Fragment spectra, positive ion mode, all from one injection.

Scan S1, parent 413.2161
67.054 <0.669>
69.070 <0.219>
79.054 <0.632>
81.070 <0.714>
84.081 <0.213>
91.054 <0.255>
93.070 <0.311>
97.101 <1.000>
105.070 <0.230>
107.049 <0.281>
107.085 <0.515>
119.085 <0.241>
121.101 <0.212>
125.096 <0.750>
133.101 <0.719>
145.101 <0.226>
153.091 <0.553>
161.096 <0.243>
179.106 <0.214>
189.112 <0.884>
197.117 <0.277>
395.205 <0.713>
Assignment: Formula C21H32O8 ([M+H]+), rings plus double bonds: 6. No structure assigned. It comes off at 244 s.
Assigned peaks: 395.205: C21H31O7+ (H2O lost); 197.117: C11H17O3+; 189.112: C9H17O4+; 179.106: C11H15O2+; 161.096: C11H13O+; 153.091: C9H13O2+; 145.101: C11H13+; 133.101: C10H13+; 125.096: C8H13O+; 121.101: C9H13+; 119.085: C9H11+; 107.085: C8H11+; 107.049: C7H7O+; 105.070: C8H9+; 97.101: C7H13+; 93.070: C7H9+; 91.054: C7H7+; 81.070: C6H9+; 79.054: C6H7+; 69.070: C5H9+; 67.054: C5H7+

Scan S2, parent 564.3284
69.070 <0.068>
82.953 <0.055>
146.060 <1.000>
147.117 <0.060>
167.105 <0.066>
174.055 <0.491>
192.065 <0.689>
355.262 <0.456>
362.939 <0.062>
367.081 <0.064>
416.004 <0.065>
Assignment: Ion C34H46NO6+, likely [M+H]+ of C34H45NO6; structure open. Likely class: Steroids and steroid derivatives. It comes off at 356 s.
Possible structures for C34H45NO6 [M+H]+ (probability): 0.14 CC(CCC(=O)O)C1CCC2C3C(=O)CC4CC(OC(=O)CC5C(=O)Nc6ccccc65)CCC4(C)C3CCC12C (in silico); 0.05 CC(CCC(=O)O)C1CCC2C3CCC4CC(OC(=O)CC5C(=O)Nc6ccccc65)CCC4(C)C3CC(=O)C12C (in silico); 0.81 something else
Assigned peaks: 355.262: C24H35O2+; 192.065: C10H10NO3+; 174.055: C10H8NO2+; 147.117: C11H15+; 146.060: C9H8NO+; 69.070: C5H9+

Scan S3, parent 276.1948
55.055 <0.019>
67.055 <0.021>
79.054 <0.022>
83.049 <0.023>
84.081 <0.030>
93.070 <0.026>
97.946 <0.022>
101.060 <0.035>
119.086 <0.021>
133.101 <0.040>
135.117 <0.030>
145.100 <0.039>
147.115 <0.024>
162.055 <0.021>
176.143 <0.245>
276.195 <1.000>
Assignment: Composition C17H26NO2+; not identified further. It comes off at 193 s.
Assigned peaks: 276.195: C17H26NO2+ precursor; 176.143: C12H18N+ (C5H8O2 lost); 162.055: C9H8NO2+ (C8H18 lost); 145.100: C11H13+ (C6H13NO2 lost); 135.117: C10H15+ (C7H11NO2 lost); 133.101: C10H13+ (C7H13NO2 lost); 119.086: C9H11+ (C8H15NO2 lost); 101.060: C5H9O2+ (C12H17N lost); 93.070: C7H9+ (C10H17NO2 lost); 84.081: C5H10N+ (C12H16O2 lost); 83.049: C5H7O+ (C12H19NO lost); 79.054: C6H7+ (C11H19NO2 lost); 67.055: C5H7+; 55.055: C4H7+

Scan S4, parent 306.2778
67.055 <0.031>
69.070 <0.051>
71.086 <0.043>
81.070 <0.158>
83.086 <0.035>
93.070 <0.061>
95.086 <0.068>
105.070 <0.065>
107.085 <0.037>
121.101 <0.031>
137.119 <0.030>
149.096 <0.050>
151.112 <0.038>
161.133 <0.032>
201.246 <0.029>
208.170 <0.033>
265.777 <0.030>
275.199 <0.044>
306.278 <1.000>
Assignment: Composition C20H36NO+; not identified further. It comes off at 351 s.
Assigned peaks: 306.278: C20H36NO+ precursor; 151.112: C10H15O+ (C10H21N lost); 149.096: C10H13O+ (C10H23N lost); 121.101: C9H13+ (C11H23NO lost); 107.085: C8H11+ (C12H25NO lost); 105.070: C8H9+; 95.086: C7H11+; 93.070: C7H9+; 83.086: C6H11+; 81.070: C6H9+; 71.086: C5H11+; 69.070: C5H9+; 67.055: C5H7+

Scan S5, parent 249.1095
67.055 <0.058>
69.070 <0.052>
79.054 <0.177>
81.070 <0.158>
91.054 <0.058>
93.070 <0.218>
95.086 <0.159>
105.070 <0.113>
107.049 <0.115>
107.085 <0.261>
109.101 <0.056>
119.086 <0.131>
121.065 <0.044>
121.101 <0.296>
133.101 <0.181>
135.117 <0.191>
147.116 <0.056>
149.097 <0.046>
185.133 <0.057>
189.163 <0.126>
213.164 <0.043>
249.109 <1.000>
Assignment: Ion C12H18NaO4+, likely [M+Na]+ of C12H18O4; structure open. It comes off at 234 s.
Assigned peaks: 249.109: C12H18NaO4+ precursor; 149.097: C10H13O+ (C2H5NaO3 lost); 147.116: C11H15+ (CH3NaO4 lost); 135.117: C10H15+ (C2H3NaO4 lost); 133.101: C10H13+ (C2H5NaO4 lost); 121.101: C9H13+ (C3H5NaO4 lost); 121.065: C8H9O+ (C4H9NaO3 lost); 119.086: C9H11+ (C3H7NaO4 lost); 109.101: C8H13+ (C4H5NaO4 lost); 107.085: C8H11+ (C4H7NaO4 lost); 107.049: C7H7O+ (C5H11NaO3 lost); 105.070: C8H9+ (C4H9NaO4 lost); 95.086: C7H11+ (C5H7NaO4 lost); 93.070: C7H9+ (C5H9NaO4 lost); 91.054: C7H7+ (C5H11NaO4 lost); 81.070: C6H9+ (C6H9NaO4 lost); 79.054: C6H7+ (C6H11NaO4 lost); 69.070: C5H9+ (C7H9NaO4 lost); 67.055: C5H7+ (C7H11NaO4 lost)

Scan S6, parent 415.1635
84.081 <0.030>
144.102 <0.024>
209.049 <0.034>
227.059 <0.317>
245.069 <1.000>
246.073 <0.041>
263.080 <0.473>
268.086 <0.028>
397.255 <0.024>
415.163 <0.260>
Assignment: No confident match or formula. It comes off at 195 s.

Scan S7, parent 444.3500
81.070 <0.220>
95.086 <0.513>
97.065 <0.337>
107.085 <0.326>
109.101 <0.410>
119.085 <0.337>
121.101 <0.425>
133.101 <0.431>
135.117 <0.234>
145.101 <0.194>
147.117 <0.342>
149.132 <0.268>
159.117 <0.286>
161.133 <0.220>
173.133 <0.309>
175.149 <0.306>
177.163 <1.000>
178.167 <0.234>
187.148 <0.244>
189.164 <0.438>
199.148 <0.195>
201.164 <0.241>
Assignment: Level 4: C25H49NO3S | [M+H]+. It comes off at 367 s.
Assigned peaks: 201.164: C15H21+; 199.148: C15H19+; 189.164: C14H21+; 187.148: C14H19+; 177.163: C13H21+; 175.149: C13H19+; 173.133: C13H17+; 161.133: C12H17+; 159.117: C12H15+; 149.132: C11H17+; 147.117: C11H15+; 145.101: C11H13+; 135.117: C10H15+; 133.101: C10H13+; 121.101: C9H13+; 119.085: C9H11+; 109.101: C8H13+; 107.085: C8H11+; 97.065: C6H9O+; 95.086: C7H11+; 81.070: C6H9+

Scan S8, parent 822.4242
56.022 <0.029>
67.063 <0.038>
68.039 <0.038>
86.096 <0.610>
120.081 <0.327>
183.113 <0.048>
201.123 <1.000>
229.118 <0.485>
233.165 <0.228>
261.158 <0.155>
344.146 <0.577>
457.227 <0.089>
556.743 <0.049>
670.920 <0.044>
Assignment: Ion C38H60N7O13+, likely [M+H]+ of C38H59N7O13; structure open. Likely class: Polypeptides. It comes off at 228 s.
Assigned peaks: 261.158: C13H19N5O+•; 233.165: C14H21N2O+; 229.118: C10H17N2O4+; 201.123: C9H17N2O3+; 183.113: C9H15N2O2+; 120.081: C8H10N+; 86.096: C5H12N+

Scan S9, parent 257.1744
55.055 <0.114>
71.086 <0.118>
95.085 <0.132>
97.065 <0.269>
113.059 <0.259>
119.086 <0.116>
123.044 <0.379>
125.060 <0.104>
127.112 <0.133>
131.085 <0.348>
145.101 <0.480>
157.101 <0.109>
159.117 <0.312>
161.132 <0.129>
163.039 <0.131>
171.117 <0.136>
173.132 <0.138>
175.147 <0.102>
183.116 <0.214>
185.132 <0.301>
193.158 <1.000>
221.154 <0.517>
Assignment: Composition C14H25O4+; not identified further. It comes off at 224 s.
Assigned peaks: 221.154: C14H21O2+ (2 H2O lost); 193.158: C13H21O+ (CH2O2 + H2O lost); 185.132: C14H17+ (H8O4 lost); 175.147: C13H19+ (CH6O4 lost); 173.132: C13H17+ (CH8O4 lost); 171.117: C13H15+ (CH10O4 lost); 161.132: C12H17+ (C2H8O4 lost); 159.117: C12H15+ (C2H10O4 lost); 157.101: C12H13+ (C2H12O4 lost); 145.101: C11H13+ (C3H12O4 lost); 131.085: C10H11+ (C4H14O4 lost); 127.112: C8H15O+ (C6H10O3 lost); 125.060: C7H9O2+ (C7H16O2 lost); 123.044: C7H7O2+ (C7H18O2 lost); 119.086: C9H11+ (C5H14O4 lost); 113.059: C6H9O2+ (C8H16O2 lost); 97.065: C6H9O+ (C8H16O3 lost); 95.085: C7H11+ (C7H14O4 lost); 71.086: C5H11+ (C9H14O4 lost); 55.055: C4H7+

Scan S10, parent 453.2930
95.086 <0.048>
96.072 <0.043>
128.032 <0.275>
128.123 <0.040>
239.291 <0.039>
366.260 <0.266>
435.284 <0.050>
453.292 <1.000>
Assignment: Ion C22H42N2NaO6+, likely [M+Na]+ of C22H42N2O6; structure open. It comes off at 380 s.
Possible structures for C22H42N2O6 [M+Na]+ (probability): 0.09 N-3-hydroxy-13-methyl-hexadecanoyl glycyl-serine, CC(C)CCCCCCCCCCCC(O)CC(=O)NCC(=O)NC(CO)C(=O)O; 0.04 CCCCCCCCCCCCCCCC(=O)NC(CO)C(=O)NC(CO)C(=O)O (in silico); 0.87 something else
Assigned peaks: 453.292: C22H42N2NaO6+ precursor; 435.284: C22H40N2NaO5+ (H2O lost); 366.260: C19H37NNaO4+ (C3H5NO2 lost); 128.032: C3H7NNaO3+; 95.086: C7H11+

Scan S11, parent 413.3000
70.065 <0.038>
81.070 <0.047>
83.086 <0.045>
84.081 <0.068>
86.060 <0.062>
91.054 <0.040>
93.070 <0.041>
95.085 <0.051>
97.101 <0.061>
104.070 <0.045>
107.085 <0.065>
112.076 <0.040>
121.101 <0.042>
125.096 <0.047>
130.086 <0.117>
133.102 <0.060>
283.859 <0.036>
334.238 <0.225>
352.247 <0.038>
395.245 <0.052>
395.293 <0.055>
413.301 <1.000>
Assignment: Best ion formula, uncertain: C22H41N2O5+. It comes off at 237 s.
Assigned peaks: 413.301: C22H41N2O5+ precursor; 352.247: C20H34NO4+ (C2H7NO lost); 334.238: C20H32NO3+ (C2H9NO2 lost); 133.102: C10H13+; 130.086: C6H12NO2+; 125.096: C8H13O+; 121.101: C9H13+; 112.076: C6H10NO+; 107.085: C8H11+; 104.070: C4H10NO2+; 97.101: C7H13+; 95.085: C7H11+; 93.070: C7H9+; 91.054: C7H7+; 86.060: C4H8NO+; 84.081: C5H10N+; 83.086: C6H11+; 81.070: C6H9+; 70.065: C4H8N+

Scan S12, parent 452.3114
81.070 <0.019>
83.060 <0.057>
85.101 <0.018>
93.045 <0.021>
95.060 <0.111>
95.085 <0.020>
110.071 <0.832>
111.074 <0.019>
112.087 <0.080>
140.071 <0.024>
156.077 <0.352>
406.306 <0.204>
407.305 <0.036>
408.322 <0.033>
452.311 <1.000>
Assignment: Level 3: related to FA 18:2 amide of histidine, with +H2O2 (+34.0055 Da). Likely C24H41N3O5, observed as [M+H]+. Most simply two hydroxyls across a double bond, position undetermined. Treat the relationship as a lead only. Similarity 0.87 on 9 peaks. It comes off at 241 s.
Assigned peaks: 452.311: C24H42N3O5+ precursor; 406.306: C23H40N3O3+ (CH2O2 lost); 156.077: C6H10N3O2+; 112.087: C5H10N3+; 110.071: C5H8N3+; 95.085: C7H11+; 95.060: C5H7N2+; 93.045: C5H5N2+; 83.060: C4H7N2+; 81.070: C6H9+

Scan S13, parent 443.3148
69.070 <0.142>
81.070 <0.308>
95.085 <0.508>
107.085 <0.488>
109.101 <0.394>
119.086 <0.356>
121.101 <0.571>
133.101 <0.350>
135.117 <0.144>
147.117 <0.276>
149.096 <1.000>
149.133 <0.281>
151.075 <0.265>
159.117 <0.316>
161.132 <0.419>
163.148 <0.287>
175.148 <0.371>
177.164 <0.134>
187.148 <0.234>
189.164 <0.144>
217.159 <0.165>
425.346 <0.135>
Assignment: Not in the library, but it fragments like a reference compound (CC1(C(=O)O)CCC2(C)CCC3(C)C(=C2C1)CC(=O)C1C2(C)CCC(=O)C(C)(C)C2CCC13C) offset by -26.0157 = -C2H2. Formula C28H42O4, [M+H]+. The formula is firmer than the structure. It comes off at 345 s.
Assigned peaks: 217.159: C15H21O+; 189.164: C14H21+; 187.148: C14H19+; 177.164: C13H21+; 175.148: C13H19+; 163.148: C12H19+; 161.132: C12H17+; 159.117: C12H15+; 149.133: C11H17+; 149.096: C10H13O+; 147.117: C11H15+; 135.117: C10H15+; 133.101: C10H13+; 121.101: C9H13+; 119.086: C9H11+; 109.101: C8H13+; 107.085: C8H11+; 95.085: C7H11+; 81.070: C6H9+; 69.070: C5H9+

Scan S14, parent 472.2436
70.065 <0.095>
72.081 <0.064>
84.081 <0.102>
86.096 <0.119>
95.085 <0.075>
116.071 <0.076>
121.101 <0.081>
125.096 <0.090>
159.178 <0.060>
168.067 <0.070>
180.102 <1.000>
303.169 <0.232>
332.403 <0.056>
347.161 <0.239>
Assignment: Composition C25H34N3O6+; not identified further. This ion alone may not settle the call. It comes off at 227 s.
Assigned peaks: 347.161: C18H23N2O5+ (C7H11NO lost); 303.169: C17H23N2O3+ (C8H11NO3 lost); 180.102: C10H14NO2+; 125.096: C8H13O+; 121.101: C9H13+; 116.071: C5H10NO2+; 95.085: C7H11+; 86.096: C5H12N+; 84.081: C5H10N+; 72.081: C4H10N+; 70.065: C4H8N+

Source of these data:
Organism: Mus musculus
Acquired on: Q Exactive
Latitude and longitude as deposited: 42.06 N, 87.67 W
Sleep: sleep deprivation
Time: post stress
Strain: C57BL/6N
Method: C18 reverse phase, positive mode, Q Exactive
Treatment: MV
Material: stool
Extract: methanol-water (1:1)
Study: ONR Primary - Stool
